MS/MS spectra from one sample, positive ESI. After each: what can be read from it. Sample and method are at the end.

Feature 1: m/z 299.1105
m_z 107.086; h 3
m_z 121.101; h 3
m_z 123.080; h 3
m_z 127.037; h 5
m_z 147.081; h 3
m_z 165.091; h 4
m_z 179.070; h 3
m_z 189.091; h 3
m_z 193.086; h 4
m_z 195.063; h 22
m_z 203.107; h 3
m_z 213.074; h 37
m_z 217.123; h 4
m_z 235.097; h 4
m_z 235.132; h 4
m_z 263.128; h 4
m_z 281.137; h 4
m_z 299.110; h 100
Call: Likely formula C12H20O7 ([M+Na]+, ion C12H20NaO7+). Retention time: 335 s.
Candidates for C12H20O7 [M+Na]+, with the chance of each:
- 3R-[3R-(3R-Hydroxybutyryloxy)-butyryloxy)buteric acid, CC(O)CC(=O)OC(C)CC(=O)OC(C)CC(=O)O: 0.29
- other: 0.71
Peak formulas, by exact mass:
- 107.086: C8H11+
- 121.101: C9H13+
- 123.080: C8H11O+
- 127.037: C4H8NaO3+
- 147.081: C10H11O+
- 165.091: C10H13O2+
- 179.070: C10H11O3+
- 193.086: C11H13O3+
- 195.063: C8H12NaO4+
- 213.074: C8H14NaO5+
- 299.110: precursor

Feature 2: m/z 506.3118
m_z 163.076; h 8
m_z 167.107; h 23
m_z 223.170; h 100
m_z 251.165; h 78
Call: Ion formula probably C28H44NO7+. Retention time: 698 s.
Peak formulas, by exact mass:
- 163.076: C10H11O2+
- 167.107: C10H15O2+
- 223.170: C14H23O2+
- 251.165: C15H23O3+

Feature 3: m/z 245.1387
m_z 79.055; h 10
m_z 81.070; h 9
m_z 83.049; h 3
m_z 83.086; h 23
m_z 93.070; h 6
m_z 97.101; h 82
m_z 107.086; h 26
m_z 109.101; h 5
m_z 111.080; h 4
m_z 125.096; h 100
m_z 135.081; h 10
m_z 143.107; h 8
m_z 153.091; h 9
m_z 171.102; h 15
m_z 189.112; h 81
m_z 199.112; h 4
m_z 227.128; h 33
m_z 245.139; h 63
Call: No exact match. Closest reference: Diethyl 2-methyl-3-oxosuccinate, CCOC(=O)C(=O)C(C)C(=O)OCC ([M+H]+ 203.0914), shifted by +42.0470 (+C3H6). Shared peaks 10, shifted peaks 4. That gives C12H20O5 ([M+H]+). Treat the relationship as a lead only. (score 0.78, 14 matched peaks). Retention time: 330 s.
Peak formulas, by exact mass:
- 79.055: C6H7+
- 81.070: C6H9+
- 83.086: C6H11+
- 93.070: C7H9+
- 97.101: C7H13+
- 107.086: C8H11+
- 109.101: C8H13+
- 111.080: C7H11O+
- 125.096: C8H13O+
- 135.081: C9H11O+
- 153.091: C9H13O2+
- 171.102: C9H15O3+
- 189.112: C9H17O4+
- 245.139: precursor

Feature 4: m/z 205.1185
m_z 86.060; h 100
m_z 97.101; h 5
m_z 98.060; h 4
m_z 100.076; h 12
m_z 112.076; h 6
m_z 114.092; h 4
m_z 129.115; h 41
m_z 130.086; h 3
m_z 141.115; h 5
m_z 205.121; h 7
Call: Likely formula C8H16N2O4 ([M+H]+, ion C8H17N2O4+). Retention time: 435 s.
Candidates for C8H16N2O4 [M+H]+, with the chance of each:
- (8-amino-8-oxooctyl) nitrate, NC(=O)CCCCCCCO[N+](=O)[O-]: 0.18
- other: 0.82
Peak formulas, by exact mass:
- 86.060: C4H8NO+
- 97.101: C7H13+
- 100.076: C5H10NO+
- 112.076: C6H10NO+
- 114.092: C6H12NO+

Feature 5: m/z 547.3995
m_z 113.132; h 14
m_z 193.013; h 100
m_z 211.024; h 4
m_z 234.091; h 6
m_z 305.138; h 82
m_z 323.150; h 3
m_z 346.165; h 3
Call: The ion is C33H55O6+. Likely class: Benzene and substituted derivatives. Retention time: 702 s.
Peak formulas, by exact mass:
- 113.132: C8H17+
- 193.013: C9H5O5+
- 305.138: C17H21O5+

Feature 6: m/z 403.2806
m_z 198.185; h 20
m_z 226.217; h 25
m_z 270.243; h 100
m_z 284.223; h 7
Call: Likely formula C20H38N2O6 ([M+H]+, ion C20H39N2O6+). Retention time: 521 s.
Candidates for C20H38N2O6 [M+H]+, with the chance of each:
- CCCCCCCCCCCC(=O)N(CCO)CCN(CC(=O)O)CC(=O)O: 0.28
- CCCCCCCCCCCC(=O)NCCN(CCOCC(=O)O)CC(=O)O: 0.08
- other: 0.64
Peak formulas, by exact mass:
- 198.185: C12H24NO+
- 226.217: C14H28NO+
- 270.243: C16H32NO2+
- 284.223: C16H30NO3+

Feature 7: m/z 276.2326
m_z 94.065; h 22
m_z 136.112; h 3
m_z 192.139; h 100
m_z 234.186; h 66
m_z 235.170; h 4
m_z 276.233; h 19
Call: The ion is C18H30NO+. Retention time: 637 s.
Peak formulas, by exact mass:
- 94.065: C6H8N+
- 192.139: C12H18NO+
- 234.186: C15H24NO+
- 276.233: precursor

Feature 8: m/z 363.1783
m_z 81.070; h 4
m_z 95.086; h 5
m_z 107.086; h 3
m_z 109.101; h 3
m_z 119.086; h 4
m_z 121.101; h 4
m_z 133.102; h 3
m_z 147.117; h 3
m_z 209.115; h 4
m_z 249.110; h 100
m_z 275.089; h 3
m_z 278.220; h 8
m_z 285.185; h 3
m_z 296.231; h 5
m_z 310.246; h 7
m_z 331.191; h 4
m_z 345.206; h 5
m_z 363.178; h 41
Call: Likely formula C18H28O6 ([M+Na]+, ion C18H28NaO6+). Retention time: 605 s.
Peak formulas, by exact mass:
- 95.086: C7H11+
- 119.086: C9H11+
- 209.115: C10H18NaO3+
- 249.110: C12H18NaO4+
- 363.178: precursor

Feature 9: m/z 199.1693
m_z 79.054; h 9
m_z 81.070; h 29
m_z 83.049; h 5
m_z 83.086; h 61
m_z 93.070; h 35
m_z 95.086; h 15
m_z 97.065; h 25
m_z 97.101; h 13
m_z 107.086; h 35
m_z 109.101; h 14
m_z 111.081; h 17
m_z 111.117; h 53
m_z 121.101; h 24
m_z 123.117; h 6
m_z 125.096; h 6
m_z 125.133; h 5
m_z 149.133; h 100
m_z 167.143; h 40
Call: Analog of FA 14:1 methyl ester; mass difference -42.0470, -C3H6. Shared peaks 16, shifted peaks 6. So [M+H]+ of C12H22O2. Reads as C3H6 fewer (shorter chain). The scaffold is a hypothesis. Retention time: 603 s.
Peak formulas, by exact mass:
- 79.054: C6H7+
- 81.070: C6H9+
- 83.049: C5H7O+
- 83.086: C6H11+
- 93.070: C7H9+
- 95.086: C7H11+
- 97.065: C6H9O+
- 97.101: C7H13+
- 107.086: C8H11+
- 109.101: C8H13+
- 111.081: C7H11O+
- 111.117: C8H15+
- 121.101: C9H13+
- 123.117: C9H15+
- 125.096: C8H13O+
- 125.133: C9H17+
- 149.133: C11H17+
- 167.143: C11H19O+

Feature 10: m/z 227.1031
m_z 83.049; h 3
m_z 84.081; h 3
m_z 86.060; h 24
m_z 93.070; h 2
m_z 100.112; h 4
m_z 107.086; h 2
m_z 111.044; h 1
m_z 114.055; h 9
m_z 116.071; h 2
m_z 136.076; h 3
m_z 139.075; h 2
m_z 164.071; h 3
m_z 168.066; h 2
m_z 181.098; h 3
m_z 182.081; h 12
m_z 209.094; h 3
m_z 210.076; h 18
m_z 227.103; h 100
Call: The ion is C10H15N2O4+. Likely class: Carboxylic acids and derivatives. Retention time: 75 s.
Peak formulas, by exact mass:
- 83.049: C5H7O+
- 84.081: C5H10N+
- 86.060: C4H8NO+
- 93.070: C7H9+
- 107.086: C8H11+
- 111.044: C6H7O2+
- 114.055: C5H8NO2+
- 116.071: C5H10NO2+
- 136.076: C8H10NO+
- 139.075: C8H11O2+
- 164.071: C9H10NO2+
- 168.066: C8H10NO3+
- 181.098: C9H13N2O2+
- 182.081: C9H12NO3+
- 210.076: C10H12NO4+
- 227.103: precursor

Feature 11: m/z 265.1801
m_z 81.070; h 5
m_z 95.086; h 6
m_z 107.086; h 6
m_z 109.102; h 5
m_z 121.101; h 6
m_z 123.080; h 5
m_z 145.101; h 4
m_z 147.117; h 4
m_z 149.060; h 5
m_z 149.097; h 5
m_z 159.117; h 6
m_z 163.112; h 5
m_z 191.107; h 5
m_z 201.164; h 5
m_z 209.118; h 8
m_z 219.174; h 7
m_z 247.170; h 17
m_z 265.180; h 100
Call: Level 3: related to the [M+H]+ ion of Damsin, C=C1C(=O)OC2C1CCC(C)C1CCC(=O)C12C, with +CH4 (+16.0313 Da). (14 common, 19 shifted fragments) Formula C16H24O3, [M+H]+. Treat the relationship as a lead only. Retention time: 580 s.
Peak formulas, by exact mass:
- 81.070: C6H9+
- 95.086: C7H11+
- 107.086: C8H11+
- 109.102: C8H13+
- 121.101: C9H13+
- 123.080: C8H11O+
- 145.101: C11H13+
- 147.117: C11H15+
- 149.097: C10H13O+
- 159.117: C12H15+
- 163.112: C11H15O+
- 191.107: C12H15O2+
- 201.164: C15H21+
- 219.174: C15H23O+
- 247.170: C16H23O2+
- 265.180: precursor

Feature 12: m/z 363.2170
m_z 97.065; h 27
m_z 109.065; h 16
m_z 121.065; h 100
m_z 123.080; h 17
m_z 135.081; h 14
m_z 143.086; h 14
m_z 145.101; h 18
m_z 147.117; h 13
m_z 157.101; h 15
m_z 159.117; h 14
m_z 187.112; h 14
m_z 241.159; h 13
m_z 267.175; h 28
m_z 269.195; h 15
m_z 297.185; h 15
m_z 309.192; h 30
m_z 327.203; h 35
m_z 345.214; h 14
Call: [M+H]+, C21H30O5, CC12CCC(=O)C=C1CCC1C2C(O)CC2(C)C1CCC2(O)C(=O)CO, Hydrocortisone [level 2]. (Lipids and lipid-like molecules > Steroids and steroid derivatives). Retention time: 418 s.
Peak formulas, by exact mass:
- 97.065: C6H9O+
- 109.065: C7H9O+
- 121.065: C8H9O+
- 123.080: C8H11O+
- 135.081: C9H11O+
- 143.086: C11H11+
- 145.101: C11H13+
- 147.117: C11H15+
- 157.101: C12H13+
- 159.117: C12H15+
- 187.112: C13H15O+
- 241.159: C17H21O+
- 267.175: C19H23O+
- 297.185: C20H25O2+

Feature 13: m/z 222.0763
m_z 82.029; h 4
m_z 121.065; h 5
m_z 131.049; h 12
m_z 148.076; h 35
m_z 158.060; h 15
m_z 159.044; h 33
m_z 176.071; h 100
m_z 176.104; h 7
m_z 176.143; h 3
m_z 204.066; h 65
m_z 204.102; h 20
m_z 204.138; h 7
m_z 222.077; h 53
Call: The ion is C11H12NO4+. Retention time: 236 s.
Peak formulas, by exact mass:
- 121.065: C8H9O+
- 131.049: C9H7O+
- 148.076: C9H10NO+
- 158.060: C10H8NO+
- 159.044: C10H7O2+
- 176.071: C10H10NO2+
- 204.066: C11H10NO3+
- 222.077: precursor

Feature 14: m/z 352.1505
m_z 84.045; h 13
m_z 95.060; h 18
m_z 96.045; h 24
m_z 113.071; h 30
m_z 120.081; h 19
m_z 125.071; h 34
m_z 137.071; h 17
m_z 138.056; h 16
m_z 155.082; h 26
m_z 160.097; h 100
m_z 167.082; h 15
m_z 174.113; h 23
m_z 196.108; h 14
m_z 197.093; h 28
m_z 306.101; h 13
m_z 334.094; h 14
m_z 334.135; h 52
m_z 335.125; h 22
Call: The ion is C16H22N3O6+. Retention time: 168 s.
Peak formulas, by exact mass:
- 84.045: C4H6NO+
- 95.060: C5H7N2+
- 96.045: C5H6NO+
- 113.071: C5H9N2O+
- 120.081: C8H10N+
- 125.071: C6H9N2O+
- 137.071: C7H9N2O+
- 138.056: C7H8NO2+
- 155.082: C7H11N2O2+
- 160.097: C7H14NO3+
- 167.082: C8H11N2O2+
- 174.113: C8H16NO3+
- 196.108: C9H14N3O2+
- 197.093: C9H13N2O3+
- 335.125: C16H19N2O6+

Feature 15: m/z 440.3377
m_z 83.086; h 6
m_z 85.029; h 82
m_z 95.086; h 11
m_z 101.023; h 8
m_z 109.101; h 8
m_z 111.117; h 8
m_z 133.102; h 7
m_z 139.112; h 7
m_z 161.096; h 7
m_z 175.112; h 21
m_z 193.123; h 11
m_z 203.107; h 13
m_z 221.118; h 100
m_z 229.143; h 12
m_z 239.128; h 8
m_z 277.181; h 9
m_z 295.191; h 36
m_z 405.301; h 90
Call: Ion formula probably C25H46NO5+. Retention time: 667 s.
Peak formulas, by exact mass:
- 83.086: C6H11+
- 85.029: C4H5O2+
- 95.086: C7H11+
- 101.023: C4H5O3+
- 109.101: C8H13+
- 111.117: C8H15+
- 133.102: C10H13+
- 139.112: C9H15O+
- 161.096: C11H13O+
- 175.112: C12H15O+
- 193.123: C12H17O2+
- 203.107: C13H15O2+
- 221.118: C13H17O3+
- 239.128: C13H19O4+
- 295.191: C17H27O4+
- 405.301: C25H41O4+

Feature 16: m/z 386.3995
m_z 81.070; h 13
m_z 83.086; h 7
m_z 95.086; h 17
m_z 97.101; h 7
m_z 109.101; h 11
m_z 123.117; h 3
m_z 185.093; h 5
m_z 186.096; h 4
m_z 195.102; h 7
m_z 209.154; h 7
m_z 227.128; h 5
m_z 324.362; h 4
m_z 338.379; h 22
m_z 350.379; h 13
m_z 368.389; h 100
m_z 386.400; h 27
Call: Likely formula C24H51NO2 ([M+H]+, ion C24H52NO2+). Retention time: 600 s.
Peak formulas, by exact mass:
- 81.070: C6H9+
- 83.086: C6H11+
- 95.086: C7H11+
- 97.101: C7H13+
- 109.101: C8H13+
- 324.362: C22H46N+
- 338.379: C23H48N+
- 350.379: C24H48N+
- 368.389: C24H50NO+
- 386.400: precursor

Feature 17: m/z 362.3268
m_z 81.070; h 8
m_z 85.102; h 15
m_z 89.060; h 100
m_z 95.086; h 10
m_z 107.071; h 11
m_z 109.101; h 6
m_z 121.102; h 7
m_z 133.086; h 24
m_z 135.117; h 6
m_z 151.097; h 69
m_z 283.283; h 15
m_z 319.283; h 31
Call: The ion is C20H44NO4+. Retention time: 674 s.
Peak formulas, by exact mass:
- 81.070: C6H9+
- 85.102: C6H13+
- 95.086: C7H11+
- 107.071: C4H11O3+
- 109.101: C8H13+
- 121.102: C9H13+
- 135.117: C10H15+
- 151.097: C6H15O4+

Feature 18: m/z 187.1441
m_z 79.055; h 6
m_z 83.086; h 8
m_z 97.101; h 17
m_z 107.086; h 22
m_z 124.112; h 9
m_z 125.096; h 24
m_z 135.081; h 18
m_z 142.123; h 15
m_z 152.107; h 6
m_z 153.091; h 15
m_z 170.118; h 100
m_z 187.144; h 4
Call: The ion is C9H19N2O2+. Retention time: 201 s.
Candidates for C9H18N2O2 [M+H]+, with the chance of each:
- nonanediamide, NC(=O)CCCCCCCC(N)=O: 0.37
- other: 0.63
Peak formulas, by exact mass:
- 79.055: C6H7+
- 83.086: C6H11+
- 97.101: C7H13+
- 107.086: C8H11+
- 124.112: C8H14N+
- 125.096: C8H13O+
- 142.123: C8H16NO+
- 152.107: C9H14NO+
- 170.118: C9H16NO2+
- 187.144: precursor

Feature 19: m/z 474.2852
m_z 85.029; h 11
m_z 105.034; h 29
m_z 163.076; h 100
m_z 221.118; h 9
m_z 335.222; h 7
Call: Ion formula probably C27H40NO6+. Retention time: 665 s.
Peak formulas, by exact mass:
- 85.029: C4H5O2+
- 105.034: C7H5O+
- 163.076: C10H11O2+
- 221.118: C13H17O3+
- 335.222: C20H31O4+

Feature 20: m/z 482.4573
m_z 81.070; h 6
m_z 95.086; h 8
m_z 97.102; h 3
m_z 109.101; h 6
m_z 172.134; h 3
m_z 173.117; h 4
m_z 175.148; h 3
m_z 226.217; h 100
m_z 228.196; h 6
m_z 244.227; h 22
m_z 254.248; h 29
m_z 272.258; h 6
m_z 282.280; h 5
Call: Likely formula C30H59NO3 ([M+H]+, ion C30H60NO3+). Likely class: Fatty Acyls. Retention time: 705 s.
Candidates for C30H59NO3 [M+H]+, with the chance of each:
- CCCCCCCCCCCCCCCC(=O)OCCNC(=O)CCCCCCCCCCC (in silico): 0.16
- other: 0.84
Peak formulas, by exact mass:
- 81.070: C6H9+
- 95.086: C7H11+
- 109.101: C8H13+
- 173.117: C9H17O3+
- 226.217: C14H28NO+
- 228.196: C13H26NO2+
- 244.227: C14H30NO2+
- 254.248: C16H32NO+
- 272.258: C16H34NO2+
- 282.280: C18H36NO+

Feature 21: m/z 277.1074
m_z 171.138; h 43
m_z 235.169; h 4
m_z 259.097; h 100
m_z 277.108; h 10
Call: Likely formula C15H16O5 ([M+H]+, ion C15H17O5+). Retention time: 556 s.
Peak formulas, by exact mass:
- 259.097: C15H15O4+
- 277.108: precursor

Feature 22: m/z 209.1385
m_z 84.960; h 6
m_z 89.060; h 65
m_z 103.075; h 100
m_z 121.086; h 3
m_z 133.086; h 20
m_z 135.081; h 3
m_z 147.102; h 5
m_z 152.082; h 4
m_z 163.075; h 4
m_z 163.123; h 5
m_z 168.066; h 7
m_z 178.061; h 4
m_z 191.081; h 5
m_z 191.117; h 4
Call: Likely formula C9H20O5 ([M+H]+, ion C9H21O5+). Retention time: 195 s.
Candidates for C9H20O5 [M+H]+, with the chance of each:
- COCCOCCOCCOCCO: 0.44
- other: 0.56
Peak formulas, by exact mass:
- 89.060: C4H9O2+
- 103.075: C5H11O2+
- 133.086: C6H13O3+
- 147.102: C7H15O3+

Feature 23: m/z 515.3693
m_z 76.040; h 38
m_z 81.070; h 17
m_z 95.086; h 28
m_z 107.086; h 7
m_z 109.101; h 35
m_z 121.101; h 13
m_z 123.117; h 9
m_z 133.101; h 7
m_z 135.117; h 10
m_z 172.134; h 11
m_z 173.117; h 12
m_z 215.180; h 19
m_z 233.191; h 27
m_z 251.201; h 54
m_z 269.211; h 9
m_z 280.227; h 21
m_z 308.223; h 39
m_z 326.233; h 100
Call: Likely formula C27H47NO7 ([M+NH4]+, ion C27H51N2O7+). Likely class: Carboxylic acids and derivatives. Retention time: 512 s.
Peak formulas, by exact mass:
- 76.040: C2H6NO2+
- 81.070: C6H9+
- 95.086: C7H11+
- 107.086: C8H11+
- 109.101: C8H13+
- 121.101: C9H13+
- 123.117: C9H15+
- 133.101: C10H13+
- 135.117: C10H15+
- 172.134: C9H18NO2+
- 173.117: C9H17O3+
- 215.180: C16H23+
- 233.191: C16H25O+
- 251.201: C16H27O2+
- 269.211: C16H29O3+
- 280.227: C17H30NO2+
- 308.223: C18H30NO3+
- 326.233: C18H32NO4+

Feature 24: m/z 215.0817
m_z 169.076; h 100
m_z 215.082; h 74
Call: Likely formula C12H10N2O2 ([M+H]+, ion C12H11N2O2+). Retention time: 232 s.
Candidates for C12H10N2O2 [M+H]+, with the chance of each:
- 4,9-dihydro-3H-pyrido[3,4-b]indole-3-carboxylic acid, O=C(O)C1Cc2c([nH]c3ccccc23)C=N1: 0.38
- 2,3-dihydro-1H-perimidine-2-carboxylic acid, O=C(O)C1Nc2cccc3cccc(c23)N1: 0.04
- other: 0.58
Peak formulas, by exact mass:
- 169.076: C11H9N2+
- 215.082: precursor

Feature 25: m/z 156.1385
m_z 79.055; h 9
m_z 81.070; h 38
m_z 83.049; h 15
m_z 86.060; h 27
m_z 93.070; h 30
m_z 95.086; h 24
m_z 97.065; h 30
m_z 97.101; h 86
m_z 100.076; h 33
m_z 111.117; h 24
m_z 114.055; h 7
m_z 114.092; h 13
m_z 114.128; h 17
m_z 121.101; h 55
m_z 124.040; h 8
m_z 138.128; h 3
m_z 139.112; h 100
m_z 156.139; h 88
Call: The ion is C9H18NO+. Retention time: 283 s.
Peak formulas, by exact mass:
- 79.055: C6H7+
- 81.070: C6H9+
- 83.049: C5H7O+
- 86.060: C4H8NO+
- 93.070: C7H9+
- 95.086: C7H11+
- 97.065: C6H9O+
- 97.101: C7H13+
- 100.076: C5H10NO+
- 111.117: C8H15+
- 114.092: C6H12NO+
- 114.128: C7H16N+
- 121.101: C9H13+
- 139.112: C9H15O+
- 156.139: precursor

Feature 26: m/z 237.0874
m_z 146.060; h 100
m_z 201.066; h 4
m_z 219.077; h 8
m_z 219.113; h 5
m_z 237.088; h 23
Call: The ion is C11H13N2O4+. Retention time: 91 s.
Peak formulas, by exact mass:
- 146.060: C9H8NO+
- 201.066: C11H9N2O2+
- 219.077: C11H11N2O3+
- 237.088: precursor

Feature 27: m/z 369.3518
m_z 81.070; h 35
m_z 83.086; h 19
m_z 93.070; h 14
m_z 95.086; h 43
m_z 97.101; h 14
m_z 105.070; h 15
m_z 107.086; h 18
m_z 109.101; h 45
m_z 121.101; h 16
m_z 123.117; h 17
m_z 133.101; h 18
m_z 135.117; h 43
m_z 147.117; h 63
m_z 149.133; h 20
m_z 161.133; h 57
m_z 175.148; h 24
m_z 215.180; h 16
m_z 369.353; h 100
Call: The ion is C27H45+. Likely class: Steroids and steroid derivatives. Retention time: 737 s.
Peak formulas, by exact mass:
- 81.070: C6H9+
- 83.086: C6H11+
- 93.070: C7H9+
- 95.086: C7H11+
- 97.101: C7H13+
- 105.070: C8H9+
- 107.086: C8H11+
- 109.101: C8H13+
- 121.101: C9H13+
- 123.117: C9H15+
- 133.101: C10H13+
- 135.117: C10H15+
- 147.117: C11H15+
- 149.133: C11H17+
- 161.133: C12H17+
- 175.148: C13H19+
- 215.180: C16H23+
- 369.353: precursor

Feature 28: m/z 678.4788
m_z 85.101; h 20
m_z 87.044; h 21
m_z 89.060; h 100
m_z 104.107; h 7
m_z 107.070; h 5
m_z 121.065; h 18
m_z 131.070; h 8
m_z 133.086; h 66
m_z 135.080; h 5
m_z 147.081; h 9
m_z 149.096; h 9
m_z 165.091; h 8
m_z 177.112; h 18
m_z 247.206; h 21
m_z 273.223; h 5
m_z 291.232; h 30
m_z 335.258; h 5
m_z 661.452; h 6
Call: The ion is C35H68NO11+. Likely class: Phenol ethers. Retention time: 658 s.
Peak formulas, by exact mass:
- 85.101: C6H13+
- 87.044: C4H7O2+
- 89.060: C4H9O2+
- 107.070: C4H11O3+
- 121.065: C8H9O+
- 131.070: C6H11O3+
- 133.086: C6H13O3+
- 135.080: C9H11O+
- 147.081: C10H11O+
- 149.096: C10H13O+
- 165.091: C10H13O2+
- 177.112: C8H17O4+
- 247.206: C17H27O+
- 291.232: C19H31O2+
- 335.258: C21H35O3+
- 661.452: C35H65O11+

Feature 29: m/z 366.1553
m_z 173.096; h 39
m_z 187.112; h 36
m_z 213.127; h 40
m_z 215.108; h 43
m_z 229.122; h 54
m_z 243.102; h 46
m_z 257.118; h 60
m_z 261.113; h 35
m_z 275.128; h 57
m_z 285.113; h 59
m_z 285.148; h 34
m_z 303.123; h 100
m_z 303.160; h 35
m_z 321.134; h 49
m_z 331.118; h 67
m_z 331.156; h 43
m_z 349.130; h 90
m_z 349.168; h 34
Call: Likely formula C18H20O7 ([M+NH4]+, ion C18H24NO7+). Retention time: 313 s.
Peak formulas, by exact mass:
- 173.096: C12H13O+
- 187.112: C13H15O+
- 213.127: C15H17O+
- 215.108: C14H15O2+
- 229.122: C15H17O2+
- 243.102: C15H15O3+
- 257.118: C16H17O3+
- 261.113: C15H17O4+
- 275.128: C16H19O4+
- 285.113: C17H17O4+
- 303.123: C17H19O5+
- 321.134: C17H21O6+
- 331.118: C18H19O6+
- 349.130: C18H21O7+

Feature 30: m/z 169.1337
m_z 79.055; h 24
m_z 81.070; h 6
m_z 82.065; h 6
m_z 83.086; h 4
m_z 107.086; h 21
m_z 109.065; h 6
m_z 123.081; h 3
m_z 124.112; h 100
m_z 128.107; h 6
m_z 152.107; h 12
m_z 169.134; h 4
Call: The ion is C9H17N2O+. Retention time: 305 s.
Peak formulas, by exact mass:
- 79.055: C6H7+
- 81.070: C6H9+
- 82.065: C5H8N+
- 107.086: C8H11+
- 109.065: C7H9O+
- 124.112: C8H14N+
- 128.107: C7H14NO+
- 152.107: C9H14NO+
- 169.134: precursor

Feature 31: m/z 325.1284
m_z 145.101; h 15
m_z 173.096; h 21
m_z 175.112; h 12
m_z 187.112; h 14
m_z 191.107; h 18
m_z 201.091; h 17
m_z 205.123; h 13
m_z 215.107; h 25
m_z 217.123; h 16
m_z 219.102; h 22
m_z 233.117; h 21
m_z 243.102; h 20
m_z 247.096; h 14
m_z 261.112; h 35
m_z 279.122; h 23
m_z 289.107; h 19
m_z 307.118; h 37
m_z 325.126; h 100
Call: No confident match or formula. Retention time: 312 s.

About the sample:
Source given for the study: environmental samples
Acquired on: Q Exactive
Extract: solid phase extraction (PPL), methanol
Material: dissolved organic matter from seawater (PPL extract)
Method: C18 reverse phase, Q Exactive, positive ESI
Dataset: Lab ETNP 2017 and 2018
Keywords: DOM, marine metabolomes
Accession: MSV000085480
